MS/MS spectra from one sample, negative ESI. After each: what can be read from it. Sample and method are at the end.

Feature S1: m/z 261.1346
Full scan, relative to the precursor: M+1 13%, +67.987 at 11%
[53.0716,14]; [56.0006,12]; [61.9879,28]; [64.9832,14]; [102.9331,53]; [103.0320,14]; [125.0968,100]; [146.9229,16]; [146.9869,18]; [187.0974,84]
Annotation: Composition C12H21O6-; not identified further. Likely class: Hydroxy acids and derivatives. RT = 490 s Collision energy 35.
Peak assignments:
  187.0974 C9H15O4-
  125.0968 C8H13O-

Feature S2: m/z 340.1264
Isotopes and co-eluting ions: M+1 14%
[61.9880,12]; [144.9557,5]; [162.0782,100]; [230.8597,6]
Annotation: Composition C13H18N5O6-; not identified further. RT = 354 s Collision energy 35.
Peak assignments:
  162.0782 C7H8N5-

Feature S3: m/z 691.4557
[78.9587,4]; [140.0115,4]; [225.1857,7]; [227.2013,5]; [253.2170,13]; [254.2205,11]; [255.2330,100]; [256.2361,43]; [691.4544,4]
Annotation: Composition C36H68O10P-; not identified further. Likely class: Glycerophospholipids. RT = 679 s Collision energy 35.
Peak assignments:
  691.4544 precursor
  255.2330 C16H31O2-
  253.2170 C16H29O2-
  227.2013 C14H27O2-
  225.1857 C14H25O2-

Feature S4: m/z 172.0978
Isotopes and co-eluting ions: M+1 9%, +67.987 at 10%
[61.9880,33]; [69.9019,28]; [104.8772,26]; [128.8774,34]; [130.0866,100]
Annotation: Composition C8H14NO3-; not identified further. RT = 437 s Collision energy 35.
Peak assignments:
  130.0866 C6H12NO2-

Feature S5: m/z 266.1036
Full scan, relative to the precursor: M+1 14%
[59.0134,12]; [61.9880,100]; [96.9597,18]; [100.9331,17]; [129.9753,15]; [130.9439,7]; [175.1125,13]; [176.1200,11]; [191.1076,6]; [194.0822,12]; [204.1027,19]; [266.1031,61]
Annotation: Tentative composition C13H16NO5-. RT = 598 s Collision energy 35.
Peak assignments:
  266.1031 precursor
  204.1027 C12H14NO2-
  194.0822 C10H12NO3-
  191.1076 C12H15O2-
  176.1200 C12H16O-•
  175.1125 C12H15O-
  59.0134 C2H3O2-

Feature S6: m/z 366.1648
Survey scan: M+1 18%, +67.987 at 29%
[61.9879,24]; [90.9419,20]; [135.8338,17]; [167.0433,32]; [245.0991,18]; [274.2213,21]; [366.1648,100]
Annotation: Composition C15H25N3NaO6-; not identified further. Another ion of the same compound would help confirm this. RT = 369 s Collision energy 35.
Peak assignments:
  366.1648 precursor
  167.0433 C5H8N2NaO3-

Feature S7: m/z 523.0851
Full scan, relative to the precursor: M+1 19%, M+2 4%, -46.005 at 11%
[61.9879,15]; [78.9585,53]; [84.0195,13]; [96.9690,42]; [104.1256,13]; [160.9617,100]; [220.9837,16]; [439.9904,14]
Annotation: Composition C18H21N4NaO11P-; not identified further. Likely class: Pteridines and derivatives. Another ion of the same compound would help confirm this. RT = 398 s Collision energy 35.
Peak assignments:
  160.9617 C2H3NaO5P-
  96.9690 H2O4P-
  78.9585 O3P-

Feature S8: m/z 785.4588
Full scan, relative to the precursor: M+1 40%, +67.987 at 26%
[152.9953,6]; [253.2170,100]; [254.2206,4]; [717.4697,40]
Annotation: Tentative composition C39H71NaO12P-. RT = 613 s Collision energy 35.
Peak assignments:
  717.4697 C38H70O10P-
  253.2170 C16H29O2-

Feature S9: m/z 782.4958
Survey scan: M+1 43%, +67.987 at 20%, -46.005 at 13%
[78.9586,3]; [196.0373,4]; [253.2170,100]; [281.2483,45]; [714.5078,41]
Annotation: Composition C40H74NNaO10P-; not identified further. Likely class: Glycerophospholipids. Another ion of the same compound would help confirm this. RT = 709 s Collision energy 35.
Peak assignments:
  714.5078 C39H73NO8P-
  281.2483 C18H33O2-
  253.2170 C16H29O2-

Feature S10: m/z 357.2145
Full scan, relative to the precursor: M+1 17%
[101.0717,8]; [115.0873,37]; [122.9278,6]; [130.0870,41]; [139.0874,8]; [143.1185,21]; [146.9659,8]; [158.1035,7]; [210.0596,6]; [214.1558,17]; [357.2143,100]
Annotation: Likely formula C16H30N4O5 ([M-H]-, ion C16H29N4O5-). Likely class: Polypeptides. RT = 418 s Collision energy 35.
Peak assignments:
  357.2143 precursor
  214.1558 C10H20N3O2-
  143.1185 C7H15N2O-
  139.0874 C7H11N2O-
  130.0870 C6H12NO2-
  115.0873 C5H11N2O-
  101.0717 C4H9N2O-

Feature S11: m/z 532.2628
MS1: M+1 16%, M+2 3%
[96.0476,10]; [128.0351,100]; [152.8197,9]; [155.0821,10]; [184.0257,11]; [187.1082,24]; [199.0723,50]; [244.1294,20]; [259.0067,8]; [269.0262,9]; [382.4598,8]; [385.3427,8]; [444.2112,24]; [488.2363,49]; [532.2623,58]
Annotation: Likely formula C22H39N5O10 ([M-H]-, ion C22H38N5O10-). RT = 312 s Collision energy 35.
Peak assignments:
  532.2623 precursor
  488.2363 C20H34N5O9-
  444.2112 C20H32N2O9-•
  269.0262 C6H9N2O10-
  244.1294 C10H18N3O4-
  199.0723 C8H11N2O4-
  187.1082 C8H15N2O3-
  155.0821 C7H11N2O2-
  128.0351 C5H6NO3-

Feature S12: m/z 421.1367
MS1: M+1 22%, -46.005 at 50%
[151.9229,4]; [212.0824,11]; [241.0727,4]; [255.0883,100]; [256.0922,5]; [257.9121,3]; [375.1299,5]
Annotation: [M+HCOO]- of C17H20N4O6. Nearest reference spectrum Riboflavin, Cc1cc2nc3c(=O)[nH]c(=O)nc-3n(CC(O)C(O)C(O)CO)c2cc1C; the fit is partial, so an isomer is as likely. Compound class: Organoheterocyclic compounds / Pteridines and derivatives. RT = 431 s Collision energy 35.
Peak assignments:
  375.1299 C17H19N4O6-
  255.0883 C13H11N4O2-
  241.0727 C12H9N4O2-
  212.0824 C12H10N3O-

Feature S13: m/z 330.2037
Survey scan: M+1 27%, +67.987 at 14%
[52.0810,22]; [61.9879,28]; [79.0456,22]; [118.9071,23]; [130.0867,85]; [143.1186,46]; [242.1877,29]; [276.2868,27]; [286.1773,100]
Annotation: Composition C15H28N3O5-; not identified further. RT = 429 s Collision energy 35.
Peak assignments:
  286.1773 C13H24N3O4-
  242.1877 C12H24N3O2-
  143.1186 C7H15N2O-
  130.0867 C6H12NO2-

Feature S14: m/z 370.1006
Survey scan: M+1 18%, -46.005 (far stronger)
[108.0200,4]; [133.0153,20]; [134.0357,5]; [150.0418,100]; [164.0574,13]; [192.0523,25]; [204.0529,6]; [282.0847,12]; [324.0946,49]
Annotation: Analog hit: 2'-Deoxyguanosine | N=c1nc(O)c2ncn(C3CC(O)C(CO)O3)c2[nH]1 | [M+HCOO]- | delta +58.0055 | +C2H2O2. 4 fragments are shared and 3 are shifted. That gives C12H15N5O6 ([M+HCOO]-). The formula is firmer than the structure. RT = 311 s Collision energy 35.
Peak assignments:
  324.0946 C12H14N5O6-
  150.0418 C5H4N5O-
  108.0200 C4H2N3O-

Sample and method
Organism: Vibrio cholerae
Instrument: Thermo Fusion Orbitrap
Method: rp neg
Material: bacterial cells
Strain: N16961 background
Run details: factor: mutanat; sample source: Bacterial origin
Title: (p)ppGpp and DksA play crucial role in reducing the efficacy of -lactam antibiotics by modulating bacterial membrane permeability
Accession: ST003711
